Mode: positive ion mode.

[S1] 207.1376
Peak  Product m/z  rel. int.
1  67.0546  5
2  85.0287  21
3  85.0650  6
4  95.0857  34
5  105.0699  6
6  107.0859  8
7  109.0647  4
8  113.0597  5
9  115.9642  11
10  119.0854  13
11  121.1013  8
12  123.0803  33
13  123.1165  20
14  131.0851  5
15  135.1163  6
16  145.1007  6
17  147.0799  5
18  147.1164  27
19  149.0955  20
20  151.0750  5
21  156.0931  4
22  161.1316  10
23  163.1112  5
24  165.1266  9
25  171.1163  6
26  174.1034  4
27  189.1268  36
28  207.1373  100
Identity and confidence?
The ion is C13H19O2+. Confidence 1.00. Elutes at 310 s.
Peak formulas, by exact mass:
- 67.0546: C5H7+
- 85.0287: C4H5O2+
- 85.0650: C5H9O+
- 95.0857: C7H11+
- 105.0699: C8H9+
- 107.0859: C8H11+
- 109.0647: C7H9O+
- 113.0597: C6H9O2+
- 119.0854: C9H11+
- 121.1013: C9H13+
- 123.0803: C8H11O+
- 123.1165: C9H15+
- 131.0851: C10H11+
- 135.1163: C10H15+
- 145.1007: C11H13+
- 147.0799: C10H11O+
- 147.1164: C11H15+
- 149.0955: C10H13O+
- 151.0750: C9H11O2+
- 156.0931: C12H12+•
- 161.1316: C12H17+
- 163.1112: C11H15O+
- 165.1266: C11H17O+
- 171.1163: C13H15+
- 174.1034: C12H14O+•
- 189.1268: C13H17O+
- 207.1373: precursor

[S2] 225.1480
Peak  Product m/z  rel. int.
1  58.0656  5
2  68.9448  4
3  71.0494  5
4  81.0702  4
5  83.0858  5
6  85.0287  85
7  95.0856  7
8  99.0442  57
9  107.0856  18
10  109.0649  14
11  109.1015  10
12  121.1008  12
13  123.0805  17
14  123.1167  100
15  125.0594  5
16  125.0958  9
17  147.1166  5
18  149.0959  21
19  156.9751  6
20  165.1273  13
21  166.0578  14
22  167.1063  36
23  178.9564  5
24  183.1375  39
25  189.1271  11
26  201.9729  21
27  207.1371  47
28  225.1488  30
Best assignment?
The ion is C13H21O3+. Confidence 1.00. Elutes at 314 s.
Peak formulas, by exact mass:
- 71.0494: C4H7O+
- 81.0702: C6H9+
- 83.0858: C6H11+
- 85.0287: C4H5O2+
- 95.0856: C7H11+
- 99.0442: C5H7O2+
- 107.0856: C8H11+
- 109.0649: C7H9O+
- 109.1015: C8H13+
- 121.1008: C9H13+
- 123.0805: C8H11O+
- 123.1167: C9H15+
- 125.0594: C7H9O2+
- 125.0958: C8H13O+
- 147.1166: C11H15+
- 149.0959: C10H13O+
- 165.1273: C11H17O+
- 167.1063: C10H15O2+
- 183.1375: C11H19O2+
- 189.1271: C13H17O+
- 207.1371: C13H19O2+
- 225.1488: precursor

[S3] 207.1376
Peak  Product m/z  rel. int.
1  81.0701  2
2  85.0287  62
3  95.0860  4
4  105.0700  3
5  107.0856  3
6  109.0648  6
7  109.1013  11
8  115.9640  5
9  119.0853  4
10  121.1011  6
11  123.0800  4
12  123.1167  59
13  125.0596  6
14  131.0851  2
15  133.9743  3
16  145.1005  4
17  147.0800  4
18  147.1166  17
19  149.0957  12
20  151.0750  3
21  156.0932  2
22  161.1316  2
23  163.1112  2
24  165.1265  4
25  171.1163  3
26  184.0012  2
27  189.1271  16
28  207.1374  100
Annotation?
The ion is C13H19O2+. Confidence 1.00. Elutes at 379 s.
Peak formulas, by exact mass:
- 85.0287: C4H5O2+
- 95.0860: C7H11+
- 105.0700: C8H9+
- 107.0856: C8H11+
- 109.0648: C7H9O+
- 109.1013: C8H13+
- 119.0853: C9H11+
- 121.1011: C9H13+
- 123.0800: C8H11O+
- 123.1167: C9H15+
- 125.0596: C7H9O2+
- 131.0851: C10H11+
- 145.1005: C11H13+
- 147.0800: C10H11O+
- 147.1166: C11H15+
- 149.0957: C10H13O+
- 151.0750: C9H11O2+
- 165.1265: C11H17O+
- 171.1163: C13H15+
- 189.1271: C13H17O+
- 207.1374: precursor

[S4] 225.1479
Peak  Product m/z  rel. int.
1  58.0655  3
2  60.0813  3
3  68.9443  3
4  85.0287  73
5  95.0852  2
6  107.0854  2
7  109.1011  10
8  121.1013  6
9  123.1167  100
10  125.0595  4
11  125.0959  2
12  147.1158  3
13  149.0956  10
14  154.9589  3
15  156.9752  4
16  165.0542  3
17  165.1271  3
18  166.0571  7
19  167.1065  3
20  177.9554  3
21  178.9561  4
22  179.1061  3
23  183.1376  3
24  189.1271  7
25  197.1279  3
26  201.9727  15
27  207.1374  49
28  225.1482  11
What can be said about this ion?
The ion is C13H21O3+. May be an in-source fragment. Confidence 1.00. Elutes at 380 s.
Peak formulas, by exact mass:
- 85.0287: C4H5O2+
- 109.1011: C8H13+
- 121.1013: C9H13+
- 123.1167: C9H15+
- 125.0595: C7H9O2+
- 149.0956: C10H13O+
- 189.1271: C13H17O+
- 207.1374: C13H19O2+
- 225.1482: precursor

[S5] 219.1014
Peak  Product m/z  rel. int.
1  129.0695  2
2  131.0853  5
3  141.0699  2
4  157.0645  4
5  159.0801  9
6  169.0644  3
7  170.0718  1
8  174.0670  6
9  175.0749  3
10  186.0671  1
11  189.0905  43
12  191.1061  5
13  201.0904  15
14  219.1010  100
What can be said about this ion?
The ion is C13H15O3+. Confidence 1.00. Elutes at 388 s.
Peak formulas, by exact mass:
- 131.0853: C10H11+
- 141.0699: C11H9+
- 157.0645: C11H9O+
- 159.0801: C11H11O+
- 169.0644: C12H9O+
- 174.0670: C11H10O2+•
- 175.0749: C11H11O2+
- 189.0905: C12H13O2+
- 191.1061: C12H15O2+
- 201.0904: C13H13O2+
- 219.1010: precursor

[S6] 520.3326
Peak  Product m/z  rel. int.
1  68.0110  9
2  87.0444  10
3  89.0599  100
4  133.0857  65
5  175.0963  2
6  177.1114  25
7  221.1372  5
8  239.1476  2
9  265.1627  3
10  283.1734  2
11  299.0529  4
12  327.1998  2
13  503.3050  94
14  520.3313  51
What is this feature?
C22H46O12, [M+NH4]+: undecaethylene glycol or an isomer (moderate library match). OCCOCCOCCOCCOCCOCCOCCOCCOCCOCCOCCO. Compound class: Organooxygen compounds. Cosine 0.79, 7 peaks. Elutes at 390 s.
Peak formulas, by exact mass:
- 87.0444: C4H7O2+
- 89.0599: C4H9O2+
- 133.0857: C6H13O3+
- 175.0963: C8H15O4+
- 177.1114: C8H17O4+
- 221.1372: C10H21O5+
- 503.3050: C22H47O12+
- 520.3313: precursor

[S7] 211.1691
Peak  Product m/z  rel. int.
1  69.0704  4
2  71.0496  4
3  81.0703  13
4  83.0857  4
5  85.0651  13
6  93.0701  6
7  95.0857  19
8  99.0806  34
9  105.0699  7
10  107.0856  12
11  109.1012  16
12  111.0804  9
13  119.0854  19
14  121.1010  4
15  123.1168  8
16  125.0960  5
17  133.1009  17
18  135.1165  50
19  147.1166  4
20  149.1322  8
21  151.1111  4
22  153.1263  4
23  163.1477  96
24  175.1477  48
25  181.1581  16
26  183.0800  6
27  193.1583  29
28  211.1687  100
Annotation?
Ion C13H23O2+, likely [M+H]+ of C13H22O2; structure open. Confidence 0.91. Elutes at 393 s.
Peak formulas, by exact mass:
- 71.0496: C4H7O+
- 81.0703: C6H9+
- 83.0857: C6H11+
- 85.0651: C5H9O+
- 93.0701: C7H9+
- 95.0857: C7H11+
- 99.0806: C6H11O+
- 105.0699: C8H9+
- 107.0856: C8H11+
- 109.1012: C8H13+
- 111.0804: C7H11O+
- 121.1010: C9H13+
- 123.1168: C9H15+
- 125.0960: C8H13O+
- 133.1009: C10H13+
- 135.1165: C10H15+
- 147.1166: C11H15+
- 149.1322: C11H17+
- 153.1263: C10H17O+
- 163.1477: C12H19+
- 175.1477: C13H19+
- 181.1581: C12H21O+
- 193.1583: C13H21O+
- 211.1687: precursor

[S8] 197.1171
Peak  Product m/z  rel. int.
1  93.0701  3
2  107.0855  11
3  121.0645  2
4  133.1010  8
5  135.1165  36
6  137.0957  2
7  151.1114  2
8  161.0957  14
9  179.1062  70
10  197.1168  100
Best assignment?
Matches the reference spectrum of Loliolide. Formula C11H16O3, ion [M+H]+, structure CC1(C)CC(O)CC2(C)OC(=O)C=C12. Compound class: Organoheterocyclic compounds / Benzofurans. Elutes at 406 s.
Peak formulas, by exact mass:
- 93.0701: C7H9+
- 107.0855: C8H11+
- 121.0645: C8H9O+
- 133.1010: C10H13+
- 135.1165: C10H15+
- 137.0957: C9H13O+
- 151.1114: C10H15O+
- 161.0957: C11H13O+
- 179.1062: C11H15O2+
- 197.1168: precursor

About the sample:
Sample origin: Solanum asperum
Acquired on: Q Exactive Plus
Preparation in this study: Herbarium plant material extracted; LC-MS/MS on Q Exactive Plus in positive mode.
Material: herbarium plant specimen
Method: positive mode, Q Exactive Plus
Study: RFA Herbarium Solanum samples 2018
Keywords: Solanum, Herbarium
